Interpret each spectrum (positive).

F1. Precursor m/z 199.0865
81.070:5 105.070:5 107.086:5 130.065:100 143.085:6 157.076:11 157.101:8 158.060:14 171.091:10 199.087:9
C12H11N2O+; most likely C12H10N2O as [M+H]+. No structure assigned. It comes off at 8.9 min.
Assigned peaks: 105.070 C8H9+; 130.065 C9H8N+; 143.085 C11H11+; 157.076 C10H9N2+; 158.060 C10H8NO+; 171.091 C11H11N2+; 199.087 C12H11N2O+ (precursor)

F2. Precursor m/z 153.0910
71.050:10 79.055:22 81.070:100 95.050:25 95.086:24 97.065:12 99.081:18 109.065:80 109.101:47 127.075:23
Ion formula C9H13O2+; adduct and structure open. It comes off at 8.9 min.
Assigned peaks: 71.050 C4H7O+; 79.055 C6H7+; 81.070 C6H9+; 95.050 C6H7O+; 95.086 C7H11+; 97.065 C6H9O+; 99.081 C6H11O+; 109.065 C7H9O+; 109.101 C8H13+; 127.075 C7H11O2+

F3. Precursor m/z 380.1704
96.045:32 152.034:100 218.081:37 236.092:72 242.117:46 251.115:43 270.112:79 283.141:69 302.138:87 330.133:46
C19H26NO7+; most likely C19H25NO7 as [M+H]+. No structure assigned. It comes off at 8.9 min.
Assigned peaks: 96.045 C5H6NO+; 152.034 C7H6NO3+; 218.081 C12H12NO3+; 236.092 C12H14NO4+; 242.117 C15H16NO2+; 251.115 C13H17NO4+•; 270.112 C16H16NO3+; 283.141 C14H21NO5+•; 302.138 C17H20NO4+; 330.133 C18H20NO5+

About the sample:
Organism: Streptomyces sp. 11-1-2
Mass spectrometer: Q Exactive
Study design: Streptomyces sp. 11-1-2, a potato scab pathogen, was cultured on two nutrient-rich agar media to profile its specialized metabolites, including the phytotoxins nigericin and geldanamycin. Extracts from strain cultures were compared with medium-only controls.
Run details: strain: 11-1-2; medium: modified maltose-yeast extract-malt extract agar; material: agar culture ethyl acetate extract; time: 14 days; genotype: wild type
Dataset: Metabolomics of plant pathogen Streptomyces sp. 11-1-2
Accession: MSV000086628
